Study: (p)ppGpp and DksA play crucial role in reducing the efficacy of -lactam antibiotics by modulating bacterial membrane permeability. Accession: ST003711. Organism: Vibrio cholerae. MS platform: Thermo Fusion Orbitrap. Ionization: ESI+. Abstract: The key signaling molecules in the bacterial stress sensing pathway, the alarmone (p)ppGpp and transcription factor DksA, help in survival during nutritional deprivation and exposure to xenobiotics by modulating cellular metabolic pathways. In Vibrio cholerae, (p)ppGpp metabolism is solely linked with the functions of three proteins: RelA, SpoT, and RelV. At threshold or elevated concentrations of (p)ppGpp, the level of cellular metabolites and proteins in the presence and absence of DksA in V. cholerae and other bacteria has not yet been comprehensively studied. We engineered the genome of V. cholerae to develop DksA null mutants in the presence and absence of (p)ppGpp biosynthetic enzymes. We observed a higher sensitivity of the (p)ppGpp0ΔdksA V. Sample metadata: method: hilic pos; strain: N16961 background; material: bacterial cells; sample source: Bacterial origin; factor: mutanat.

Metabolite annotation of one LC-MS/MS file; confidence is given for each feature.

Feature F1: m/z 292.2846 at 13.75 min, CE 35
strong (>30%): 57.070 [C4H9+] 59.050 [C3H7O+] 71.086 [C5H11+] 85.102 [C6H13+]
medium (5-30%): 117.092 [C6H13O2+] 135.102 [C6H15O3+]
Result: Ion C16H38NO3+, likely [M+NH4]+ of C16H34O3; structure open.

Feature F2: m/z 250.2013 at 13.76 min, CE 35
strong (>30%): 57.034 [C3H5O+] 59.050 [C3H7O+]
medium (5-30%): 72.966 77.907 94.930 124.083 138.175 152.982 157.123 [C9H17O2+ loss of C3H11NO2] 176.876 191.183 203.857 215.103
Result: The ion is C12H28NO4+. Another ion of the same compound would help confirm this.

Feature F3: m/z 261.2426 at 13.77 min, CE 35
strong (>30%): 59.050 [C3H7O+] 71.086 [C5H11+] 85.102 [C6H13+] 103.076 [C5H11O2+]
medium (5-30%): 57.070 [C4H9+] 112.896
weak (<5%): 72.945 153.987
Result: Ion C15H33O3+, likely [M+H]+ of C15H32O3; structure open.
Ranked candidates for C15H32O3 [M+H]+: 45% 1-[2-(2-methoxyethoxy)ethoxy]decane, CCCCCCCCCCOCCOCCOC; 55% none of these

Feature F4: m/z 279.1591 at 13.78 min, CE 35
strong (>30%): 59.050 [C3H7O+] 149.024 [C8H5O3+]
medium (5-30%): 57.070 [C4H9+] 71.086 [C5H11+] 103.076 [C5H11O2+] 121.029 [C7H5O2+] 201.047 219.058
weak (<5%): 85.101 [C6H13+]
Result: Ion C16H23O4+, likely [M+H]+ of C16H22O4; structure open.
Ranked candidates for C16H22O4 [M+H]+: 30% Dibutyl phthalate, CCCCOC(=O)c1ccccc1C(=O)OCCCC; 6% Diisobutyl phthalate, CC(C)COC(=O)c1ccccc1C(=O)OCC(C)C; 5% MEHP, CCCCC(CC)COC(=O)c1ccccc1C(=O)O; 59% none of these

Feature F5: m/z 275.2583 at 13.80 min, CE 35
strong (>30%): 59.050 [C3H7O+] 71.086 [C5H11+] 85.102 [C6H13+]
medium (5-30%): 57.070 [C4H9+] 69.070 [C5H9+] 117.091 [C6H13O2+]
Result: Ion C16H35O3+, likely [M+H]+ of C16H34O3; structure open.
Ranked candidates for C16H34O3 [M+H]+: 11% 1-(1-decoxypropan-2-yloxy)propan-2-ol, CCCCCCCCCCOCC(C)OCC(C)O; 8% CC(C)CCCC(C)CCOCC(C)OCC(C)O (in silico); 81% none of these

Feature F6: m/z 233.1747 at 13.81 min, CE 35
strong (>30%): 57.034 [C3H5O+] 59.049 [C3H7O+]
medium (5-30%): 86.926 122.095 192.846
Result: The ion is C12H25O4+.
Ranked candidates: 7% CC=COC(C)COCC(C)OCC(C)O as [M+H]+ (in silico); 4% Tetrapropylene glycol, CC(O)COC(C)COC(C)COC(C)CO as [M+H-H2O]+; 3% 3-[3-(3-prop-2-enoxypropoxy)propoxy]propan-1-ol, C=CCOCCCOCCCOCCCO as [M+H]+; 86% none of these

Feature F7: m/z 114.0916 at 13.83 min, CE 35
strong (>30%): 114.092 [C6H12NO+ precursor]
medium (5-30%): 69.070 [C5H9+ loss of CH3NO] 79.055 [C6H7+ loss of H2O + NH3] 96.081 [C6H10N+ loss of H2O]
weak (<5%): 55.054 [C4H7+ loss of C2H5NO] 67.054 [C5H7+ loss of CH5NO] 68.050 [C4H6N+ loss of C2H6O] 71.049 [C4H7O+ loss of C2H5N] 72.081 [C4H10N+ loss of C2H2O] 75.984 78.084 86.097 [C5H12N+ loss of CO] 86.877 95.049 97.065 [C6H9O+ loss of NH3] 112.037
Result: The ion is C6H12NO+.

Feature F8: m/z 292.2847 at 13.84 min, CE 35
strong (>30%): 57.070 [C4H9+] 59.050 [C3H7O+] 71.086 [C5H11+] 85.102 [C6H13+]
medium (5-30%): 117.092 [C6H13O2+] 135.102 [C6H15O3+]
Result: Ion C16H38NO3+, likely [M+NH4]+ of C16H34O3; structure open.

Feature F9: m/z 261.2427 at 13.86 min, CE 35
strong (>30%): 59.050 [C3H7O+] 71.086 [C5H11+] 85.102 [C6H13+] 103.076 [C5H11O2+]
medium (5-30%): 57.070 [C4H9+] 112.896
weak (<5%): 121.086 [C5H13O3+] 160.902
Result: Ion C15H33O3+, likely [M+H]+ of C15H32O3; structure open.
Ranked candidates for C15H32O3 [M+H]+: 45% 1-[2-(2-methoxyethoxy)ethoxy]decane, CCCCCCCCCCOCCOCCOC; 55% none of these

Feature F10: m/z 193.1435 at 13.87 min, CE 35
strong (>30%): 59.050 [C3H7O+]
weak (<5%): 57.034 [C3H5O+] 182.920
Result: The ion is C9H21O4+.
Ranked candidates for C9H20O4 [M+H]+: 30% 2-[2-(2-hydroxypropoxy)propoxy]propan-1-ol, CC(O)COC(C)COC(C)CO; 10% 3-[3-(3-hydroxypropoxy)propoxy]propan-1-ol, OCCCOCCCOCCCO; 3% CC(CO)OCCCOCCCO (in silico); 57% none of these

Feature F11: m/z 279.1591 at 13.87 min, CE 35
strong (>30%): 59.050 [C3H7O+] 149.024 [C8H5O3+]
medium (5-30%): 57.070 [C4H9+] 71.086 [C5H11+] 85.101 [C6H13+] 103.076 [C5H11O2+] 201.048 219.058
weak (<5%): 58.074 104.079 121.029 [C7H5O2+]
Result: The ion is C16H23O4+. Class: Benzene and substituted derivatives.
Ranked candidates for C16H22O4 [M+H]+: 13% Diisobutyl phthalate, CC(C)COC(=O)c1ccccc1C(=O)OCC(C)C; 7% Octyl hydrogen phthalate, CCCCCCCCOC(=O)c1ccccc1C(=O)O; 7% Dibutyl phthalate, CCCCOC(=O)c1ccccc1C(=O)OCCCC; 73% none of these

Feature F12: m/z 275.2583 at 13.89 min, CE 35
strong (>30%): 59.050 [C3H7O+] 71.086 [C5H11+] 85.102 [C6H13+]
medium (5-30%): 57.070 [C4H9+] 117.091 [C6H13O2+]
Result: Ion C16H35O3+, likely [M+H]+ of C16H34O3; structure open.
Ranked candidates for C16H34O3 [M+H]+: 11% 1-(1-decoxypropan-2-yloxy)propan-2-ol, CCCCCCCCCCOCC(C)OCC(C)O; 8% CC(C)CCCC(C)CCOCC(C)OCC(C)O (in silico); 81% none of these

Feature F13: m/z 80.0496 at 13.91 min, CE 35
strong (>30%): 80.050 [C5H6N+ precursor]
medium (5-30%): 53.039 [C4H5+ loss of HCN]
weak (<5%): 63.998 64.012
Result: The ion is C5H6N+. May be an in-source fragment.

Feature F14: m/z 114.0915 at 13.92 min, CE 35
strong (>30%): 114.092 [C6H12NO+ precursor]
medium (5-30%): 69.070 [C5H9+ loss of CH3NO] 79.055 [C6H7+ loss of H2O + NH3] 96.081 [C6H10N+ loss of H2O]
weak (<5%): 55.054 [C4H7+ loss of C2H5NO] 55.062 55.065 59.085 [C4H11+ loss of C2HNO] 59.092 67.054 [C5H7+ loss of CH5NO] 68.050 [C4H6N+ loss of C2H6O] 70.065 [C4H8N+ loss of C2H4O] 71.086 [C5H11+ loss of HNCO] 72.081 [C4H10N+ loss of C2H2O] 86.097 [C5H12N+ loss of CO] 95.049 97.065 [C6H9O+ loss of NH3]
Result: The ion is C6H12NO+.

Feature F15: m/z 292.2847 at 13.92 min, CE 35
strong (>30%): 57.070 [C4H9+] 59.050 [C3H7O+] 71.086 [C5H11+] 85.102 [C6H13+]
medium (5-30%): 117.092 [C6H13O2+] 135.102 [C6H15O3+]
Result: Ion C16H38NO3+, likely [M+NH4]+ of C16H34O3; structure open.

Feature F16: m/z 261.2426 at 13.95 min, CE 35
strong (>30%): 59.050 [C3H7O+] 71.086 [C5H11+] 85.102 [C6H13+] 103.076 [C5H11O2+]
medium (5-30%): 57.070 [C4H9+] 112.896
weak (<5%): 165.906
Result: Ion C15H33O3+, likely [M+H]+ of C15H32O3; structure open.
Ranked candidates for C15H32O3 [M+H]+: 45% 1-[2-(2-methoxyethoxy)ethoxy]decane, CCCCCCCCCCOCCOCCOC; 55% none of these

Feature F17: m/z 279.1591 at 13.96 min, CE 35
strong (>30%): 59.050 [C3H7O+] 149.024 [C8H5O3+]
medium (5-30%): 57.070 [C4H9+] 71.086 [C5H11+] 85.102 [C6H13+] 103.076 [C5H11O2+] 201.047 219.058
weak (<5%): 121.086 [C5H13O3+]
Result: Ion C16H23O4+, likely [M+H]+ of C16H22O4; structure open.
Ranked candidates for C16H22O4 [M+H]+: 30% Dibutyl phthalate, CCCCOC(=O)c1ccccc1C(=O)OCCCC; 9% MEHP, CCCCC(CC)COC(=O)c1ccccc1C(=O)O; 5% Diisobutyl phthalate, CC(C)COC(=O)c1ccccc1C(=O)OCC(C)C; 4% Octyl hydrogen phthalate, CCCCCCCCOC(=O)c1ccccc1C(=O)O; 52% none of these

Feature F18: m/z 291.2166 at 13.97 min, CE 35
strong (>30%): 57.034 [C3H5O+] 57.070 [C4H9+] 59.049 [C3H7O+] 176.876
Result: The ion is C15H31O5+.
